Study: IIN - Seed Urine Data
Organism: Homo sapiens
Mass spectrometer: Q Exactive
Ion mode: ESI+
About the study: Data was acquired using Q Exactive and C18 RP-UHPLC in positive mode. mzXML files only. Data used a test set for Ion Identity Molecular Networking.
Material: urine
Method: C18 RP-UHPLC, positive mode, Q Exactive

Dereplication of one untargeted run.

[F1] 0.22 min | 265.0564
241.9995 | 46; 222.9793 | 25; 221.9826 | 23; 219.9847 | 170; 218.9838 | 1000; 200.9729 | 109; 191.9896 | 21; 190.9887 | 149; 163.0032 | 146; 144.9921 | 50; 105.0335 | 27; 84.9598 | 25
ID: No annotation.

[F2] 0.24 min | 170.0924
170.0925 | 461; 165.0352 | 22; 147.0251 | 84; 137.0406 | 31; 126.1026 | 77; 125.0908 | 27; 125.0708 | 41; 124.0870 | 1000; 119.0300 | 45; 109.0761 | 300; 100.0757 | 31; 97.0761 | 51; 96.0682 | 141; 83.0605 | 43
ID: Level 2: 3-methylhistidine | C7H11N3O2 | [M+H]+ | n1(C)cncc1CC(N)C(=O)O The isomer 1-Methyl-L-histidine (Cn1cnc(CC(N)C(=O)O)c1) fits about as well.
Annotated peaks: 170.0925 = C7H12N3O2+ (precursor); 125.0708 = C6H9N2O+ (loss of CH3NO); 124.0870 = C6H10N3+ (loss of CH2O2); 109.0761 = C6H9N2+ (loss of CH3NO2); 97.0761 = C5H9N2+ (loss of C2H3NO2); 83.0605 = C4H7N2+ (loss of C3H5NO2)

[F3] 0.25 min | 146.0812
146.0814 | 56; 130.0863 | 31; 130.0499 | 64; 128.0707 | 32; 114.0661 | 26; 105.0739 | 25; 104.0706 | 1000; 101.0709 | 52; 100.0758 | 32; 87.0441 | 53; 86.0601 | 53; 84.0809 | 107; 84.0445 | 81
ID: Composition C6H12NO3+; not identified further.
Annotated peaks: 146.0814 = C6H12NO3+ (precursor); 130.0499 = C5H8NO3+ (loss of CH4); 104.0706 = C4H10NO2+ (loss of C2H2O); 87.0441 = C4H7O2+ (loss of C2H5NO); 86.0601 = C4H8NO+ (loss of C2H4O2); 84.0809 = C5H10N+ (loss of CH2O3); 84.0445 = C4H6NO+ (loss of C2H6O2)

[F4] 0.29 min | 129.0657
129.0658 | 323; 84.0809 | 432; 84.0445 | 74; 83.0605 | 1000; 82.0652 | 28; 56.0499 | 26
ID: Composition C5H9N2O2+; not identified further. Likely class: Carboxylic acids and derivatives.
Candidates, with the chance of each: Glutamine, NC(=O)CCC(N)C(=O)O as [M+H-H2O]+ (0.30); 2-Amino-4-cyanobutanoic acid, N#CCCC(N)C(=O)O as [M+H]+ (0.17); 5-amino-3,4-dihydro-2H-pyrrole-2-carboxylic acid, NC1=NC(C(=O)O)CC1 as [M+H]+ (0.06); none of these (0.47)
Annotated peaks: 129.0658 = C5H9N2O2+ (precursor); 84.0445 = C4H6NO+ (loss of CH3NO); 83.0605 = C4H7N2+ (loss of CH2O2)

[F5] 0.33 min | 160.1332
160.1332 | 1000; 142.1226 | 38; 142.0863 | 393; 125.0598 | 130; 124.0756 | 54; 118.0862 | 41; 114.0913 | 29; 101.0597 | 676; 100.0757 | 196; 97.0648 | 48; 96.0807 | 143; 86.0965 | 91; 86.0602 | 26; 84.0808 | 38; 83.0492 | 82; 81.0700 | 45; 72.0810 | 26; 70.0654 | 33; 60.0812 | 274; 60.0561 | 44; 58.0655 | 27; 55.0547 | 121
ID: Composition C8H18NO2+; not identified further.
Annotated peaks: 160.1332 = C8H18NO2+ (precursor); 142.1226 = C8H16NO+ (loss of H2O); 118.0862 = C5H12NO2+ (loss of C3H6); 114.0913 = C6H12NO+ (loss of C2H6O); 101.0597 = C5H9O2+ (loss of C3H9N); 100.0757 = C5H10NO+ (loss of C3H8O); 97.0648 = C6H9O+ (loss of C2H9NO); 96.0807 = C6H10N+ (loss of C2H8O2); 86.0965 = C5H12N+ (loss of C3H6O2); 84.0808 = C5H10N+ (loss of C3H8O2); 83.0492 = C5H7O+ (loss of C3H11NO); 81.0700 = C6H9+ (loss of C2H9NO2); 70.0654 = C4H8N+ (loss of C4H10O2); 60.0812 = C3H10N+; 55.0547 = C4H7+

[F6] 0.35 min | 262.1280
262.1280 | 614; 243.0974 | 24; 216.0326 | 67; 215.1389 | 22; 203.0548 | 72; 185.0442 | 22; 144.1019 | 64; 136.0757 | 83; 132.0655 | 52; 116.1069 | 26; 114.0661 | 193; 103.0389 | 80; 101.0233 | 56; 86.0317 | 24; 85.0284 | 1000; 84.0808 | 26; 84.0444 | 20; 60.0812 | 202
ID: Lipid: CAR 4:1;O2 (C11H19NO6, [M+H]+). Only the carbons, unsaturation and extra oxygens of the chain are known.
Annotated peaks: 262.1280 = C11H20NO6+ (precursor); 203.0548 = C8H11O6+ (loss of C3H9N); 144.1019 = C7H14NO2+; 136.0757 = C8H10NO+; 132.0655 = C5H10NO3+; 103.0389 = C4H7O3+; 101.0233 = C4H5O3+; 85.0284 = C4H5O2+; 60.0812 = C3H10N+

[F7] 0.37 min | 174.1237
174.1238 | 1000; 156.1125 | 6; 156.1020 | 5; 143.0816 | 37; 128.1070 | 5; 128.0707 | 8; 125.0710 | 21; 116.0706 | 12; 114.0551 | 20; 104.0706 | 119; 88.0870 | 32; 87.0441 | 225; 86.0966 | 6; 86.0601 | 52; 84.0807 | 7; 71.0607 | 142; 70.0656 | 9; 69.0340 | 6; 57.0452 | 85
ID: Ion C7H16N3O2+, likely [M+H]+ of C7H15N3O2; structure open. Likely class: Carboxylic acids and derivatives.
Candidates for C7H15N3O2 [M+H]+, with the chance of each: CN=C(NC)NCCCC(=O)O (in silico) (0.21); none of these (0.79)
Annotated peaks: 174.1238 = C7H16N3O2+ (precursor); 143.0816 = C6H11N2O2+ (loss of CH5N); 125.0710 = C6H9N2O+ (loss of CH7NO); 116.0706 = C5H10NO2+ (loss of C2H6N2); 114.0551 = C5H8NO2+ (loss of C2H8N2); 104.0706 = C4H10NO2+ (loss of C3H6N2); 88.0870 = C3H10N3+ (loss of C4H6O2); 87.0441 = C4H7O2+ (loss of C3H9N3); 86.0601 = C4H8NO+ (loss of C3H8N2O); 71.0607 = C3H7N2+; 57.0452 = C2H5N2+

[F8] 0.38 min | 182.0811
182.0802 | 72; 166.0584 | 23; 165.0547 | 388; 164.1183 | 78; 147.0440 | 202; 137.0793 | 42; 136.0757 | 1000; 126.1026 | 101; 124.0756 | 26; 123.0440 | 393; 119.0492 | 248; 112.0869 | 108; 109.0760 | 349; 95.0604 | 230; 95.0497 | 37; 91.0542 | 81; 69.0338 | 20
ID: Formula C9H11NO3, ion [M+H]+. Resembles Tyrosine (NC(Cc1ccc(O)cc1)C(=O)O) but not peak for peak; possibly an isomer. Belongs to Carboxylic acids and derivatives.
Annotated peaks: 182.0802 = C9H12NO3+ (precursor); 165.0547 = C9H9O3+ (loss of NH3); 147.0440 = C9H7O2+ (loss of H2O + NH3); 136.0757 = C8H10NO+ (loss of CH2O2); 123.0440 = C7H7O2+ (loss of C2H5NO); 119.0492 = C8H7O+ (loss of CH5NO2); 95.0497 = C6H7O+ (loss of C3H5NO2); 91.0542 = C7H7+ (loss of C2H5NO3)

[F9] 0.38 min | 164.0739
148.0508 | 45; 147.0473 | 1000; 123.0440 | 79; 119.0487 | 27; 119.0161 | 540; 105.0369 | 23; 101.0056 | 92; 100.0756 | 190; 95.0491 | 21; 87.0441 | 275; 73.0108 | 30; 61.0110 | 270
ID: Composition C6H14NO2S+; not identified further. Likely class: Carboxylic acids and derivatives.
Annotated peaks: 147.0473 = C6H11O2S+ (loss of NH3); 119.0161 = C4H7O2S+ (loss of C2H7N); 101.0056 = C4H5OS+ (loss of C2H9NO); 100.0756 = C5H10NO+ (loss of CH4OS); 87.0441 = C4H7O2+ (loss of C2H7NS); 61.0110 = C2H5S+

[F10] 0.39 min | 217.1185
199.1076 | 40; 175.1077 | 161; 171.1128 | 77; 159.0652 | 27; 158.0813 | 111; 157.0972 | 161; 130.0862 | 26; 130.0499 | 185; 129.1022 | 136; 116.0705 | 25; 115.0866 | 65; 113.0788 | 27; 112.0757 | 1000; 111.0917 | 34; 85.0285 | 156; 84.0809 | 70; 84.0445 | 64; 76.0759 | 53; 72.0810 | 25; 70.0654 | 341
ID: Level 2: 2,5-Bis(acetylamino)pentanoic acid | C9H16N2O4 | [M+H]+ | CC(=O)NCCCC(NC(C)=O)C(=O)O Regioisomers cannot be ruled out by MS2. (Organic acids and derivatives > Carboxylic acids and derivatives).
Annotated peaks: 199.1076 = C9H15N2O3+ (loss of H2O); 175.1077 = C7H15N2O3+ (loss of C2H2O); 171.1128 = C8H15N2O2+ (loss of CH2O2); 159.0652 = C7H11O4+ (loss of C2H6N2); 158.0813 = C7H12NO3+ (loss of C2H5NO); 157.0972 = C7H13N2O2+ (loss of C2H4O2); 130.0862 = C6H12NO2+ (loss of C3H5NO2); 129.1022 = C6H13N2O+ (loss of C3H4O3); 116.0705 = C5H10NO2+; 115.0866 = C5H11N2O+; 112.0757 = C6H10NO+; 85.0285 = C4H5O2+; 84.0809 = C5H10N+; 72.0810 = C4H10N+; 70.0654 = C4H8N+

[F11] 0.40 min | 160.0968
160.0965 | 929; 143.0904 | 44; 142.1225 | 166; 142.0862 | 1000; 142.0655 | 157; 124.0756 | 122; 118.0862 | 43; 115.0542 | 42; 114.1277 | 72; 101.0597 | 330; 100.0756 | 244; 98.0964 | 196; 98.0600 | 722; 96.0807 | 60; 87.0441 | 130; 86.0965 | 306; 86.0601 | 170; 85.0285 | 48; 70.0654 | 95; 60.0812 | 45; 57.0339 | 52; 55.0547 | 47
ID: Ion C7H14NO3+, likely [M+H]+ of C7H13NO3; structure open. Likely class: Pyrrolidines.
Candidates for C7H13NO3 [M+H]+, with the chance of each: 1-(2,3-dihydroxypropyl)pyrrolidin-2-one, O=C1CCCN1CC(O)CO (in silico) (0.19); none of these (0.81)
Annotated peaks: 160.0965 = C7H14NO3+ (precursor); 142.0862 = C7H12NO2+ (loss of H2O); 124.0756 = C7H10NO+ (loss of 2 H2O); 118.0862 = C5H12NO2+ (loss of C2H2O); 101.0597 = C5H9O2+ (loss of C2H5NO); 100.0756 = C5H10NO+ (loss of C2H4O2); 98.0964 = C6H12N+ (loss of CH2O3); 98.0600 = C5H8NO+ (loss of C2H6O2); 96.0807 = C6H10N+ (loss of CH2O2 + H2O); 87.0441 = C4H7O2+ (loss of C3H7NO); 86.0965 = C5H12N+ (loss of C2H2O3); 86.0601 = C4H8NO+ (loss of C3H6O2); 85.0285 = C4H5O2+ (loss of C3H9NO); 70.0654 = C4H8N+ (loss of C3H6O3); 60.0812 = C3H10N+; 57.0339 = C3H5O+; 55.0547 = C4H7+

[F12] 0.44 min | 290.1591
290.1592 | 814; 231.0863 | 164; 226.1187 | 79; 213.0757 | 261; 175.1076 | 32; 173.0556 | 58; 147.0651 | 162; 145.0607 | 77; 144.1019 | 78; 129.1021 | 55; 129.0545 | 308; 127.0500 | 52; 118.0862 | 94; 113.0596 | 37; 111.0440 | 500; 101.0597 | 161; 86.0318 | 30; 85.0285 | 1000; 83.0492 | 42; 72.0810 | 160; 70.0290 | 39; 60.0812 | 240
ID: Level 3: CAR 6:1;O2 | C13H23NO6 | [M+H]+.
Annotated peaks: 290.1592 = C13H24NO6+ (precursor); 231.0863 = C10H15O6+ (loss of C3H9N); 213.0757 = C10H13O5+ (loss of C3H11NO); 147.0651 = C6H11O4+; 144.1019 = C7H14NO2+; 129.0545 = C6H9O3+; 118.0862 = C5H12NO2+; 111.0440 = C6H7O2+; 101.0597 = C5H9O2+; 85.0285 = C4H5O2+; 83.0492 = C5H7O+; 72.0810 = C4H10N+; 60.0812 = C3H10N+

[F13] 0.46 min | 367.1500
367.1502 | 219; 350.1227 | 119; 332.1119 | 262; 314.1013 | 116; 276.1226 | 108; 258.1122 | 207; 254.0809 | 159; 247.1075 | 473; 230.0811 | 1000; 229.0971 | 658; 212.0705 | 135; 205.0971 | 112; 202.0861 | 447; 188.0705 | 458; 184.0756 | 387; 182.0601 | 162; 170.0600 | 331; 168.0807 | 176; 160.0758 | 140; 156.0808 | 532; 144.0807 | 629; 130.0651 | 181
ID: Level 4: C17H22N2O7 | [M+H]+.
Annotated peaks: 367.1502 = C17H23N2O7+ (precursor); 350.1227 = C17H20NO7+ (loss of NH3); 332.1119 = C17H18NO6+ (loss of H2O + NH3); 314.1013 = C17H16NO5+ (loss of 2 H2O + NH3); 276.1226 = C15H18NO4+ (loss of C2H5NO3); 258.1122 = C15H16NO3+; 254.0809 = C15H12NO3+; 247.1075 = C13H15N2O3+; 230.0811 = C13H12NO3+; 229.0971 = C13H13N2O2+; 205.0971 = C11H13N2O2+; 202.0861 = C12H12NO2+; 188.0705 = C11H10NO2+; 184.0756 = C12H10NO+; 182.0601 = C12H8NO+; 170.0600 = C11H8NO+; 168.0807 = C12H10N+; 160.0758 = C10H10NO+; 156.0808 = C11H10N+; 144.0807 = C10H10N+; 130.0651 = C9H8N+

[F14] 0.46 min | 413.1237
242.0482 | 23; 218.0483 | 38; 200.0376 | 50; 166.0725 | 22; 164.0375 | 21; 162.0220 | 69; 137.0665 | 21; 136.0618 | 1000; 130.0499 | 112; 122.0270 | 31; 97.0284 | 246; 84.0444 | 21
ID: Ion C15H21N6O6S+, likely [M+H]+ of C15H20N6O6S; structure open. Likely class: 5'-deoxyribonucleosides.
Candidates for C15H20N6O6S [M+H]+, with the chance of each: CC(=O)NC(CSCC1OC(n2cnc3c(N)ncnc32)C(O)C1O)C(=O)O (in silico) (0.22); none of these (0.78)
Annotated peaks: 200.0376 = C8H10NO3S+; 162.0220 = C5H8NO3S+; 136.0618 = C5H6N5+; 130.0499 = C5H8NO3+; 97.0284 = C5H5O2+

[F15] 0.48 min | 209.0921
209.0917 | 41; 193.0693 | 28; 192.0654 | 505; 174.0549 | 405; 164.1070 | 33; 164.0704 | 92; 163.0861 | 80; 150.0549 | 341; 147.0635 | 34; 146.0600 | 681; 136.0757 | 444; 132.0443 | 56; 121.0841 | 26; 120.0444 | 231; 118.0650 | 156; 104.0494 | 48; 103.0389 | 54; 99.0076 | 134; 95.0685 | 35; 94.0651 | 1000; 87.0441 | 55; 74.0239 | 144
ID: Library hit: Kynurenine; C10H12N2O3; [M+H]+; c1cccc(C(=O)CC(N)C(=O)O)c1N.
Annotated peaks: 209.0917 = C10H13N2O3+ (precursor); 192.0654 = C10H10NO3+ (loss of NH3); 174.0549 = C10H8NO2+ (loss of H2O + NH3); 164.0704 = C9H10NO2+ (loss of CH3NO); 163.0861 = C9H11N2O+ (loss of CH2O2); 150.0549 = C8H8NO2+ (loss of C2H5NO); 146.0600 = C9H8NO+ (loss of CH5NO2); 136.0757 = C8H10NO+ from *CC(=O)c1ccccc1N; 132.0443 = C8H6NO+ (loss of C2H7NO2); 120.0444 = C7H6NO+ from *C(=O)c1ccccc1N; 118.0650 = C8H8N+ (loss of C2H5NO3); 104.0494 = C7H6N+; 99.0076 = C4H3O3+; 94.0651 = C6H8N+ from *c1ccccc1N; 74.0239 = C2H4NO2+

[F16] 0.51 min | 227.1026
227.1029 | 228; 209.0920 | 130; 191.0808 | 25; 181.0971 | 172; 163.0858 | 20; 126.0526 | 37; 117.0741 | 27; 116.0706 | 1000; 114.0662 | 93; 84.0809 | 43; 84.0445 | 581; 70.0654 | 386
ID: C10H14N2O4, seen as [M+H]+. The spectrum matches PyroGlu-Pro, O=C1CCC(C(=O)N2CCCC2C(=O)O)N1 (MSI level 2). Compound class: Organic acids and derivatives / Carboxylic acids and derivatives.
Annotated peaks: 227.1029 = C10H15N2O4+ (precursor); 209.0920 = C10H13N2O3+ (loss of H2O); 181.0971 = C9H13N2O2+ (loss of CH2O2); 116.0706 = C5H10NO2+; 84.0809 = C5H10N+; 84.0445 = C4H6NO+ from *C1CCC(=O)N1; 70.0654 = C4H8N+ pyrrolinium (proline/pyrrolidine immonium)

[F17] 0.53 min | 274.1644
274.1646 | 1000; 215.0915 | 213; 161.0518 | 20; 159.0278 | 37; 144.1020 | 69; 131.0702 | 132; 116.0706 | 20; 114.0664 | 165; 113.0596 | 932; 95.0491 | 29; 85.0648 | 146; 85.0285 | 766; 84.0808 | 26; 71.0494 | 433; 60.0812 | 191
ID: Level 3: CAR 6:1;O | C13H23NO5 | [M+H]+. The places of the oxygens and of any double bond are not determined.
Annotated peaks: 274.1646 = C13H24NO5+ (precursor); 215.0915 = C10H15O5+ (loss of C3H9N); 144.1020 = C7H14NO2+; 131.0702 = C6H11O3+; 113.0596 = C6H9O2+; 85.0648 = C5H9O+; 85.0285 = C4H5O2+; 71.0494 = C4H7O+; 60.0812 = C3H10N+

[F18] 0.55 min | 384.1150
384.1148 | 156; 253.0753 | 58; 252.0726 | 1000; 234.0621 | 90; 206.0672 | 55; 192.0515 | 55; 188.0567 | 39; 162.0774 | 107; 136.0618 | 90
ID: Putatively S-N6-succinyladenosine (C14H17N5O8, [M+H]+): c1nc2c(NC(CC(=O)O)C(=O)O)ncnc2n1C1OC(CO)C(O)C1O Regioisomers cannot be ruled out by MS2.
Annotated peaks: 384.1148 = C14H18N5O8+ (precursor); 252.0726 = C9H10N5O4+ from *n1cnc2c(NC(CC(=O)O)C(=O)O)ncnc21; 234.0621 = C9H8N5O3+; 206.0672 = C8H8N5O2+; 192.0515 = C7H6N5O2+; 188.0567 = C8H6N5O+; 162.0774 = C7H8N5+; 136.0618 = C5H6N5+ protonated adenine

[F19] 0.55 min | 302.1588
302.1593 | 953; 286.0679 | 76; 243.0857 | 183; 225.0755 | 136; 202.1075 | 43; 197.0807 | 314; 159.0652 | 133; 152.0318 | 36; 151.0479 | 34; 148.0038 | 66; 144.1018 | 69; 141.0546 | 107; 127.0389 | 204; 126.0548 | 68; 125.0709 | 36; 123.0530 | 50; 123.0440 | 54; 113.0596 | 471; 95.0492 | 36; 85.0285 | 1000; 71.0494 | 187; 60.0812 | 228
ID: [M+H]+ of CAR 7:2;O2, C14H23NO6 (rule-based lipid annotation). Only the carbons, unsaturation and extra oxygens of the chain are known.
Annotated peaks: 302.1593 = C14H24NO6+ (precursor); 243.0857 = C11H15O6+ (loss of C3H9N); 225.0755 = C11H13O5+ (loss of C3H11NO); 202.1075 = C9H16NO4+; 197.0807 = C10H13O4+; 159.0652 = C7H11O4+; 144.1018 = C7H14NO2+; 141.0546 = C7H9O3+; 127.0389 = C6H7O3+; 126.0548 = C6H8NO2+; 123.0440 = C7H7O2+; 113.0596 = C6H9O2+; 85.0285 = C4H5O2+; 71.0494 = C4H7O+; 60.0812 = C3H10N+

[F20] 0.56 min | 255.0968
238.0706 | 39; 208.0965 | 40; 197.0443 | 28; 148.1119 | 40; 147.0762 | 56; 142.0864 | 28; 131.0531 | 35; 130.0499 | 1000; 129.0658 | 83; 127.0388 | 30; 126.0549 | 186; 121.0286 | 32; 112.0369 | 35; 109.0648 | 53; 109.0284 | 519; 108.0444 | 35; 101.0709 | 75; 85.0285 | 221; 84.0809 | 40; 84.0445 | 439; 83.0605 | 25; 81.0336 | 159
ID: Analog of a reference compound (CC=CC=CC(=O)NC(CCC(N)=O)C(=O)O); mass difference +13.9793, +O -H2. Likely C11H14N2O5, observed as [M+H]+. Treat the relationship as a lead only.
Annotated peaks: 238.0706 = C11H12NO5+ (loss of NH3); 147.0762 = C5H11N2O3+; 130.0499 = C5H8NO3+; 129.0658 = C5H9N2O2+; 126.0549 = C6H8NO2+; 109.0648 = C7H9O+; 109.0284 = C6H5O2+; 101.0709 = C4H9N2O+; 85.0285 = C4H5O2+; 84.0445 = C4H6NO+; 83.0605 = C4H7N2+; 81.0336 = C5H5O+

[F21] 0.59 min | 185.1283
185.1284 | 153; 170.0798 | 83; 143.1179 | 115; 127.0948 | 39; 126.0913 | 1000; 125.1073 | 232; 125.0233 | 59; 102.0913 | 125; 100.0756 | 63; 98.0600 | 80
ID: Composition C9H17N2O2+; not identified further.
Annotated peaks: 185.1284 = C9H17N2O2+ (precursor); 143.1179 = C7H15N2O+ (loss of C2H2O); 126.0913 = C7H12NO+ (loss of C2H5NO); 125.1073 = C7H13N2+ (loss of C2H4O2); 102.0913 = C5H12NO+ (loss of C4H5NO); 100.0756 = C5H10NO+ (loss of C4H7NO); 98.0600 = C5H8NO+ (loss of C4H9NO)

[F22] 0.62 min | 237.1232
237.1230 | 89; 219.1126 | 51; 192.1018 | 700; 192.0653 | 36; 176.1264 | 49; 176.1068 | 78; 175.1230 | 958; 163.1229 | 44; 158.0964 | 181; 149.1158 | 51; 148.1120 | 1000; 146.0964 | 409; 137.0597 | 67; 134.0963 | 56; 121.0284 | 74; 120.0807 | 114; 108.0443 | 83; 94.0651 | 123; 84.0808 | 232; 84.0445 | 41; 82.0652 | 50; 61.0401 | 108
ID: Composition C12H17N2O3+; not identified further.
Candidates for C12H18N2O4 [M+H-H2O]+, with the chance of each: pyrraline, NC(CCCCn1c(C=O)ccc1CO)C(=O)O (0.25); none of these (0.75)
Annotated peaks: 237.1230 = C12H17N2O3+ (precursor); 219.1126 = C12H15N2O2+ (loss of H2O); 192.1018 = C11H14NO2+ (loss of CH3NO); 176.1068 = C11H14NO+ (loss of CH3NO2); 175.1230 = C11H15N2+ (loss of CH2O3); 163.1229 = C10H15N2+ (loss of C2H2O3); 158.0964 = C11H12N+ (loss of CH5NO3); 148.1120 = C10H14N+ (loss of C2H3NO3); 146.0964 = C10H12N+ (loss of C2H5NO3); 137.0597 = C8H9O2+; 134.0963 = C9H12N+; 121.0284 = C7H5O2+; 120.0807 = C8H10N+; 108.0443 = C6H6NO+; 94.0651 = C6H8N+; 84.0808 = C5H10N+; 84.0445 = C4H6NO+; 82.0652 = C5H8N+

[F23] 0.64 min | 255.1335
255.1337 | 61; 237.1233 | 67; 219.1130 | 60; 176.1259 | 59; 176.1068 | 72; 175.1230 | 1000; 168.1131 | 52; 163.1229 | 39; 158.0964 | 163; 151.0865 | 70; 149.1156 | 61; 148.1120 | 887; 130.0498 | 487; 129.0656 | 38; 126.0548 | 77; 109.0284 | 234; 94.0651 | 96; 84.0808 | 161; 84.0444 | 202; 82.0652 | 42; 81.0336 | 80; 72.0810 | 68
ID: Ion C12H19N2O4+, likely [M+H]+ of C12H18N2O4; structure open. Likely class: Carboxylic acids and derivatives.
Candidates for C12H18N2O4 [M+H]+, with the chance of each: pyrraline, NC(CCCCn1c(C=O)ccc1CO)C(=O)O (0.21); CCC=CC=CC(=O)NC(CCC(N)=O)C(=O)O (in silico) (0.03); none of these (0.76)
Annotated peaks: 255.1337 = C12H19N2O4+ (precursor); 237.1233 = C12H17N2O3+ (loss of H2O); 219.1130 = C12H15N2O2+ (loss of 2 H2O); 176.1068 = C11H14NO+ (loss of CH5NO3); 175.1230 = C11H15N2+ (loss of CH4O4); 158.0964 = C11H12N+ (loss of CH7NO4); 151.0865 = C8H11N2O+; 148.1120 = C10H14N+; 130.0498 = C5H8NO3+; 126.0548 = C6H8NO2+; 109.0284 = C6H5O2+; 94.0651 = C6H8N+; 84.0808 = C5H10N+; 84.0444 = C4H6NO+; 82.0652 = C5H8N+; 81.0336 = C5H5O+; 72.0810 = C4H10N+

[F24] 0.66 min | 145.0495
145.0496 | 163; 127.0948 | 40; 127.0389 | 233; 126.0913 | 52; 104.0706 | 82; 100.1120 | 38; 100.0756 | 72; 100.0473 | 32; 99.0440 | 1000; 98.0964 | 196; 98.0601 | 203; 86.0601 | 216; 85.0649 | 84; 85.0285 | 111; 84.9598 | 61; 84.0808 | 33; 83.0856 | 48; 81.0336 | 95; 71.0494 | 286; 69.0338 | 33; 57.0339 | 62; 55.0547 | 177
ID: Composition C6H9O4+; not identified further.
Annotated peaks: 145.0496 = C6H9O4+ (precursor); 127.0389 = C6H7O3+ (loss of H2O); 99.0440 = C5H7O2+ (loss of CH2O2); 85.0285 = C4H5O2+ (loss of C2H4O2); 81.0336 = C5H5O+ (loss of CH2O2 + H2O); 71.0494 = C4H7O+ (loss of C2H2O3); 57.0339 = C3H5O+ (loss of C3H4O3); 55.0547 = C4H7+ (loss of C2H2O4)

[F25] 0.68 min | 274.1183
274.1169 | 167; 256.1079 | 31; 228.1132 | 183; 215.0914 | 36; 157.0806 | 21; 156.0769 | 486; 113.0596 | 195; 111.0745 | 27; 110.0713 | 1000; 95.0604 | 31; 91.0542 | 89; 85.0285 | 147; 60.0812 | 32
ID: C14H15N3O3, [M+H]+, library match (level 2). SMILES O=C(Cc1ccccc1)NC(Cc1cnc[nH]1)C(=O)O A positional isomer or stereoisomer could give the same spectrum.
Annotated peaks: 274.1169 = C14H16N3O3+ (precursor); 256.1079 = C14H14N3O2+ (loss of H2O); 228.1132 = C13H14N3O+ (loss of CH2O2); 156.0769 = C6H10N3O2+ from *NC(Cc1cnc[nH]1)C(=O)O; 110.0713 = C5H8N3+ histidine immonium; 95.0604 = C5H7N2+; 91.0542 = C7H7+ benzyl/tropylium
